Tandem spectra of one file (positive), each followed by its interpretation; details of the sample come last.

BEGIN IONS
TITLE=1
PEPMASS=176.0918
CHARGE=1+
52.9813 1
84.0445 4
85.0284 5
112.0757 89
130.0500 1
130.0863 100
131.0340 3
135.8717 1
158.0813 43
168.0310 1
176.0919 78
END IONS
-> C7H13NO4, [M+H]+, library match (level 2). SMILES CCNC(CCC(=O)O)C(=O)O. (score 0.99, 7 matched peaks). It comes off at 4.5 min.
Peak formulas, by exact mass: m/z 176.0919 C7H14NO4+ precursor; m/z 158.0813 C7H12NO3+ (loss of H2O); m/z 131.0340 C5H7O4+ (loss of C2H7N); m/z 130.0863 C6H12NO2+ (loss of CH2O2); m/z 130.0500 C5H8NO3+ (loss of C2H6O); m/z 112.0757 C6H10NO+ (loss of CH2O2 + H2O); m/z 85.0284 C4H5O2+ (loss of C3H9NO2); m/z 84.0445 C4H6NO+ (loss of C3H8O3)

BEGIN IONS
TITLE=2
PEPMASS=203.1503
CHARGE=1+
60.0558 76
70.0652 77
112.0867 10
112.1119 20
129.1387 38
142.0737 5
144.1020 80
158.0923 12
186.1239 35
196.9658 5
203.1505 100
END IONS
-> C8H19N4O2+; most likely C8H18N4O2 as [M+H]+. No structure assigned. It comes off at 4.5 min.
Candidates for C8H18N4O2 [M+H]+, with the chance of each: Arginine ethyl ester, CCOC(=O)C(N)CCCNC(=N)N, p=0.26; something else, p=0.74
Peak formulas, by exact mass: m/z 203.1505 C8H19N4O2+ precursor; m/z 186.1239 C8H16N3O2+ (loss of NH3); m/z 158.0923 C6H12N3O2+ (loss of C2H7N); m/z 144.1020 C7H14NO2+ (loss of CH5N3); m/z 129.1387 C7H17N2+ (loss of CH2N2O2); m/z 112.1119 C7H14N+ (loss of CH5N3O2); m/z 112.0867 C5H10N3+ (loss of C3H9NO2); m/z 70.0652 C4H8N+ (loss of C4H11N3O2)

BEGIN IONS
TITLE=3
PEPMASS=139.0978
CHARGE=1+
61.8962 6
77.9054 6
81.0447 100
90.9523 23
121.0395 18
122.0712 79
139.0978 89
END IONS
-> The ion is C6H11N4+. Class: Diazines. It comes off at 4.8 min.
Peak formulas, by exact mass: m/z 139.0978 C6H11N4+ precursor; m/z 122.0712 C6H8N3+ (loss of NH3); m/z 81.0447 C4H5N2+ (loss of C2H6N2)

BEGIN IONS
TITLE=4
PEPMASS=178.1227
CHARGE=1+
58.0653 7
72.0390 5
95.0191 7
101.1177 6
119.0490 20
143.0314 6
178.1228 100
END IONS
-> C11H16NO+; most likely C11H15NO as [M+H]+. No structure assigned. It comes off at 4.9 min.
Peak formulas, by exact mass: m/z 178.1228 C11H16NO+ precursor; m/z 119.0490 C8H7O+ (loss of C3H9N); m/z 58.0653 C3H8N+ (loss of C8H8O)

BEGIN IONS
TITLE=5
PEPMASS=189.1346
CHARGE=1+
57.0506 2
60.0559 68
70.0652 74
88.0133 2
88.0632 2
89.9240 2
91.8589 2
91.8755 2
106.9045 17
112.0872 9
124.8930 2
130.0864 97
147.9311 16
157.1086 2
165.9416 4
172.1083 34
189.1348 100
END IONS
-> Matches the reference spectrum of Arginine methyl ester. Formula C7H16N4O2, ion [M+H]+, structure COC(=O)C(N)CCCNC(=N)N. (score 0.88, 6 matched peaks). It comes off at 5.0 min.
Peak formulas, by exact mass: m/z 189.1348 C7H17N4O2+ precursor; m/z 172.1083 C7H14N3O2+ (loss of NH3); m/z 157.1086 C6H13N4O+ (loss of CH4O); m/z 130.0864 C6H12NO2+ (*CCCC(N)C(=O)OC); m/z 112.0872 C5H10N3+ (loss of C2H7NO2); m/z 70.0652 C4H8N+ (loss of C3H9N3O2)

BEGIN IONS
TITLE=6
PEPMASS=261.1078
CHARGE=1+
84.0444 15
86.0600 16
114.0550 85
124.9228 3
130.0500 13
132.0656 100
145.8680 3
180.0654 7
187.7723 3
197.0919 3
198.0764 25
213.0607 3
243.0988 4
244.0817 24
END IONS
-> C10H17N2O6+; most likely C10H16N2O6 as [M+H]+. No structure assigned. Class: Carboxylic acids and derivatives. It comes off at 5.1 min.
Candidates for C10H16N2O6 [M+H]+, with the chance of each: NC(CCC(=O)NCC(=O)CCC(=O)O)C(=O)O (in silico), p=0.09; NC(CCC(=O)NC(CCC=O)C(=O)O)C(=O)O, p=0.06; NC(CCC(=O)NC(C=O)CCC(=O)O)C(=O)O (in silico), p=0.03; something else, p=0.82
Peak formulas, by exact mass: m/z 244.0817 C10H14NO6+ (loss of NH3); m/z 198.0764 C9H12NO4+ (loss of CH5NO2); m/z 180.0654 C9H10NO3+ (loss of CH7NO3); m/z 132.0656 C5H10NO3+ (loss of C5H7NO3); m/z 130.0500 C5H8NO3+ (loss of C5H9NO3); m/z 114.0550 C5H8NO2+ (loss of C5H9NO4); m/z 86.0600 C4H8NO+ (loss of C6H9NO5); m/z 84.0444 C4H6NO+ (loss of C6H11NO5)

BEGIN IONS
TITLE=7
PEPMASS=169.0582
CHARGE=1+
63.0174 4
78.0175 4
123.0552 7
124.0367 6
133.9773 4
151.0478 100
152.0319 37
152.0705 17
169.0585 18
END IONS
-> C5H10N2O3, seen as [M+Na]+; assigned to Glutamine, NC(=O)CCC(N)C(=O)O. Class: Carboxylic acids and derivatives. It comes off at 5.3 min.
Candidates for C5H10N2O3 [M+Na]+, with the chance of each: Glutamine, NC(=O)CCC(N)C(=O)O, p=0.92; something else, p=0.08
Peak formulas, by exact mass: m/z 169.0585 C5H10N2NaO3+ precursor; m/z 152.0319 C5H7NNaO3+ (loss of NH3); m/z 151.0478 C5H8N2NaO2+ (loss of H2O); m/z 124.0367 C4H7NNaO2+ (loss of CH3NO)

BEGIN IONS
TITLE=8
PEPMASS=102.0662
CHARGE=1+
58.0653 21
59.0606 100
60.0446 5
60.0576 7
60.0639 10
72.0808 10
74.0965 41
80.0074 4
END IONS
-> C3H8N3O+; most likely C3H7N3O as [M+H]+. No structure assigned. It comes off at 5.4 min.
Peak formulas, by exact mass: m/z 60.0446 C2H6NO+ (loss of CH2N2); m/z 59.0606 C2H7N2+ (loss of HNCO)

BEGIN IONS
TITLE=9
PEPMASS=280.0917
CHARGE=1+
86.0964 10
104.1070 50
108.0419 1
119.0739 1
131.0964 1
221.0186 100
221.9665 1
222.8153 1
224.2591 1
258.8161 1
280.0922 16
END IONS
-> C8H20NO6P, seen as [M+Na]+; assigned to Glycero-3-phosphocholine, C[N+](C)(C)CCOP(=O)([O-])OCC(O)CO. Class: Glycerophospholipids. It comes off at 5.4 min.
Candidates for C8H20NO6P [M+Na]+, with the chance of each: Glycero-3-phosphocholine, C[N+](C)(C)CCOP(=O)([O-])OCC(O)CO, p=0.98; something else, p=0.02
Peak formulas, by exact mass: m/z 280.0922 C8H20NNaO6P+ precursor; m/z 221.0186 C5H11NaO6P+ (*CCOP(=O)([O-])OCC(O)CO); m/z 104.1070 C5H14NO+ choline; m/z 86.0964 C5H12N+ (loss of C3H8NaO6P)

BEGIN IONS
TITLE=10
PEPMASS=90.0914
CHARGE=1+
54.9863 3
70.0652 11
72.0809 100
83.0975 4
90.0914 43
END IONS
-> C4H12NO+; most likely C4H11NO as [M+H]+. No structure assigned. Class: Organonitrogen compounds. It comes off at 5.5 min.
Candidates for C4H11NO [M+H]+, with the chance of each: Dimethylethanolamine, CN(C)CCO, p=0.41; 2-(ethylamino)ethanol, CCNCCO, p=0.07; propan-2-yloxymethanamine, CC(C)OCN, p=0.03; something else, p=0.49
Peak formulas, by exact mass: m/z 90.0914 C4H12NO+ precursor; m/z 72.0809 C4H10N+ (loss of H2O)

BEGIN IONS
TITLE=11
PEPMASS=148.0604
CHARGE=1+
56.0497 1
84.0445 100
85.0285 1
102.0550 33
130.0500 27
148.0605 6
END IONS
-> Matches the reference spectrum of glutamic acid. Formula C5H9NO4, ion [M+H]+, structure NC(CCC(=O)O)C(=O)O. Class: Organic acids and derivatives > Carboxylic acids and derivatives. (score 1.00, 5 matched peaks). It comes off at 5.5 min.
Peak formulas, by exact mass: m/z 148.0605 C5H10NO4+ precursor; m/z 130.0500 C5H8NO3+ (loss of H2O); m/z 102.0550 C4H8NO2+ (loss of CH2O2); m/z 85.0285 C4H5O2+ (loss of CH5NO2); m/z 84.0445 C4H6NO+ (loss of CH2O2 + H2O); m/z 56.0497 C3H6N+ (loss of C2H4O4)

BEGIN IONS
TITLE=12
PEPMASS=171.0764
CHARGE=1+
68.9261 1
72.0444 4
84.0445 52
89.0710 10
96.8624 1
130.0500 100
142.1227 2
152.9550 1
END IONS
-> The ion is C7H11N2O3+. Class: Carboxylic acids and derivatives. It comes off at 5.5 min.
Peak formulas, by exact mass: m/z 130.0500 C5H8NO3+ (loss of C2H3N); m/z 89.0710 C3H9N2O+ (loss of C4H2O2); m/z 84.0445 C4H6NO+ (loss of C3H5NO2)

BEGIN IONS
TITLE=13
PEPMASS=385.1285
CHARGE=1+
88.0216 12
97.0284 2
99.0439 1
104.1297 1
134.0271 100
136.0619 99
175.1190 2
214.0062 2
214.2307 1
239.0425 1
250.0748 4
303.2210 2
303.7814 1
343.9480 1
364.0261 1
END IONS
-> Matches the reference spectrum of S-adenosylhomocysteine. Formula C14H20N6O5S, ion [M+H]+, structure Nc1ncnc2c1ncn2C1OC(CSCCC(N)C(=O)O)C(O)C1O. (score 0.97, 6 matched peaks). It comes off at 5.5 min.
Peak formulas, by exact mass: m/z 136.0619 C5H6N5+ protonated adenine; m/z 134.0271 C4H8NO2S+ (*SCCC(N)C(=O)O); m/z 99.0439 C5H7O2+; m/z 97.0284 C5H5O2+; m/z 88.0216 C3H6NS+

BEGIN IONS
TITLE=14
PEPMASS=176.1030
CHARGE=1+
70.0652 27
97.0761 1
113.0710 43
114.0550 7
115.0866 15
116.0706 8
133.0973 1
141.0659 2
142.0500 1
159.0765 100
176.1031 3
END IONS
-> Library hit: Citrulline; C6H13N3O3; [M+H]+; N=C(O)NCCCC(N)C(=O)O. No standard was run, so an isomer is possible. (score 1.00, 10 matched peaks). It comes off at 5.6 min.
Peak formulas, by exact mass: m/z 176.1031 C6H14N3O3+ precursor; m/z 159.0765 C6H11N2O3+ (loss of NH3); m/z 141.0659 C6H9N2O2+ (loss of H2O + NH3); m/z 133.0973 C5H13N2O2+ (loss of HNCO); m/z 116.0706 C5H10NO2+ (*CCCC(N)C(=O)O); m/z 115.0866 C5H11N2O+ (loss of CH3NO2); m/z 114.0550 C5H8NO2+ (loss of CH6N2O); m/z 113.0710 C5H9N2O+ (loss of CH5NO2); m/z 97.0761 C5H9N2+ (loss of CH5NO3); m/z 70.0652 C4H8N+ (loss of C2H6N2O3)

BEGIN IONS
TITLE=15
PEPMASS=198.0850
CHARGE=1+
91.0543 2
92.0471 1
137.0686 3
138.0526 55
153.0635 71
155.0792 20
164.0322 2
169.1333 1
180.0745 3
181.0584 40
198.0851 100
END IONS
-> C6H13N3O3, seen as [M+Na]+. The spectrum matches Citrulline, N=C(O)NCCCC(N)C(=O)O (MSI level 2). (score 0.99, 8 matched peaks). It comes off at 5.6 min.
Peak formulas, by exact mass: m/z 198.0851 C6H13N3NaO3+ precursor; m/z 181.0584 C6H10N2NaO3+ (loss of NH3); m/z 180.0745 C6H11N3NaO2+ (loss of H2O); m/z 155.0792 C5H12N2NaO2+ (loss of HNCO); m/z 153.0635 C5H10N2NaO2+ (loss of CH3NO); m/z 138.0526 C5H9NNaO2+ (loss of CH4N2O); m/z 137.0686 C5H10N2NaO+ (loss of CH3NO2); m/z 92.0471 C4H7NNa+ (loss of C2H6N2O3)

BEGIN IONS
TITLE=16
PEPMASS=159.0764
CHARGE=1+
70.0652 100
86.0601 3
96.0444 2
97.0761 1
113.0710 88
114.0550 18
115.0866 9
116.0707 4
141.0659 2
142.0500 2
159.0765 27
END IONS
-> The ion is C6H11N2O3+. Class: Carboxylic acids and derivatives. May be an in-source fragment of scan 14. It comes off at 5.6 min.
Peak formulas, by exact mass: m/z 159.0765 C6H11N2O3+ precursor; m/z 115.0866 C5H11N2O+ (loss of CO2); m/z 114.0550 C5H8NO2+ (loss of CH3NO); m/z 113.0710 C5H9N2O+ (loss of CH2O2); m/z 70.0652 C4H8N+ (loss of C2H3NO3)

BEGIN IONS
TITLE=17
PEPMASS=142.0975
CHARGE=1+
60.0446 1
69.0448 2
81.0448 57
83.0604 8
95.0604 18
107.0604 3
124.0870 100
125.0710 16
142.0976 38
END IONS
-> [M+H]+ of Histidinol (C6H11N3O); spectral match. c1ncc(CC(N)CO)[nH]1. Class: Organonitrogen compounds. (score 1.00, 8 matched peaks). It comes off at 5.6 min.
Peak formulas, by exact mass: m/z 142.0976 C6H12N3O+ precursor; m/z 125.0710 C6H9N2O+ (loss of NH3); m/z 124.0870 C6H10N3+ (loss of H2O); m/z 107.0604 C6H7N2+ (loss of H2O + NH3); m/z 95.0604 C5H7N2+ (loss of CH5NO); m/z 83.0604 C4H7N2+ (*Cc1cnc[nH]1); m/z 81.0448 C4H5N2+ (*Cc1cnc[nH]1); m/z 69.0448 C3H5N2+ (loss of C3H7NO); m/z 60.0446 C2H6NO+ (loss of C4H6N2)

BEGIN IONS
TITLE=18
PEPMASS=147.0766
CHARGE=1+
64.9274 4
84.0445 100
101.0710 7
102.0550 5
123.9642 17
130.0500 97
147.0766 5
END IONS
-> [M+H]+, C5H10N2O3, N=C(O)CCC(N)C(=O)O, Glutamine [level 2]. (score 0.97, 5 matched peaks). It comes off at 5.6 min.
Peak formulas, by exact mass: m/z 147.0766 C5H11N2O3+ precursor; m/z 130.0500 C5H8NO3+ (loss of NH3); m/z 102.0550 C4H8NO2+ (loss of CH3NO); m/z 101.0710 C4H9N2O+ (loss of CH2O2); m/z 84.0445 C4H6NO+ (loss of CH5NO2)

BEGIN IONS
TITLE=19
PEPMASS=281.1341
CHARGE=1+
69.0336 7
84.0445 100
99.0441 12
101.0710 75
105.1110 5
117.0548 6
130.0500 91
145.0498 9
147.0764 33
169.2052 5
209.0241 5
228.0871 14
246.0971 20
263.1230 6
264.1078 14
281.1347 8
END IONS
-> C10H21N2O7+; most likely C10H20N2O7 as [M+H]+. No structure assigned. Class: Carboxylic acids and derivatives. It comes off at 5.6 min.
Candidates for C10H20N2O7 [M+H]+, with the chance of each: NC(=O)CCC(N)C(=O)OCC(O)C(O)C(O)CO (in silico), p=0.20; NC(=O)CCC(NCC(O)C(O)C(O)CO)C(=O)O, p=0.03; something else, p=0.77
Peak formulas, by exact mass: m/z 281.1347 C10H21N2O7+ precursor; m/z 264.1078 C10H18NO7+ (loss of NH3); m/z 263.1230 C10H19N2O6+ (loss of H2O); m/z 246.0971 C10H16NO6+ (loss of H2O + NH3); m/z 228.0871 C10H14NO5+ (loss of 2 H2O + NH3); m/z 147.0764 C5H11N2O3+ (loss of C5H10O4); m/z 145.0498 C6H9O4+ (loss of C4H12N2O3); m/z 130.0500 C5H8NO3+ (loss of C5H13NO4); m/z 117.0548 C5H9O3+ (loss of C5H12N2O4); m/z 101.0710 C4H9N2O+ (loss of C6H12O6); m/z 99.0441 C5H7O2+ (loss of C5H14N2O5); m/z 84.0445 C4H6NO+ (loss of C6H15NO6); m/z 69.0336 C4H5O+

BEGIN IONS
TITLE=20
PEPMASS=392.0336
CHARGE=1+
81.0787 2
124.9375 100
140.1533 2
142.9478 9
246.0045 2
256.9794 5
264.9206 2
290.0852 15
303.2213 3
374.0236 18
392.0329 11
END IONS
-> Not annotated. It comes off at 5.9 min.

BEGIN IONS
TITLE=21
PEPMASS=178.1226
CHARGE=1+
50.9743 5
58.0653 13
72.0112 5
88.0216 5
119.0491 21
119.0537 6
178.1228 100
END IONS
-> The ion is C11H16NO+. It comes off at 5.9 min.
Candidates for C11H16NO [M]+, with the chance of each: trimethyl(phenacyl)azanium, C[N+](C)(C)CC(=O)c1ccccc1, p=0.25; (2-formylphenyl)methyl-trimethylazanium, C[N+](C)(C)Cc1ccccc1C=O, p=0.11; trimethyl-(4-methylbenzoyl)azanium, Cc1ccc(C(=O)[N+](C)(C)C)cc1, p=0.05; something else, p=0.59
Peak formulas, by exact mass: m/z 178.1228 C11H16NO+ precursor; m/z 119.0491 C8H7O+ (loss of C3H9N); m/z 58.0653 C3H8N+ (loss of C8H8O)

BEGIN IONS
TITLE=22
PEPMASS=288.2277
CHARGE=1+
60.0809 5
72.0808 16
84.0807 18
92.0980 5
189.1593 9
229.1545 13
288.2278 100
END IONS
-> The ion is C14H30N3O3+. Class: Carboxylic acids and derivatives. It comes off at 6.0 min.
Candidates for C14H30N3O3 [M]+, with the chance of each: CC(C)C(N)C(=O)NC(CCCC[N+](C)(C)C)C(=O)O (in silico), p=0.14; CC(C)C(NC(=O)C(N)CCCC[N+](C)(C)C)C(=O)O (in silico), p=0.03; something else, p=0.83
Peak formulas, by exact mass: m/z 288.2278 C14H30N3O3+ precursor; m/z 229.1545 C11H21N2O3+ (loss of C3H9N); m/z 189.1593 C9H21N2O2+ (loss of C5H9NO); m/z 84.0807 C5H10N+; m/z 72.0808 C4H10N+; m/z 60.0809 C3H10N+

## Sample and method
Organism or sample type: Komagataella phaffii
Mass spectrometer: Q Exactive HF
Method: HILIC BEH Amide, positive mode, ddMS2, Q Exactive HF
Carbon isotope: 12C (unlabelled)
Title: Komagataella phaffii metabolites BEH Amide 10mM HCOONH4 15min
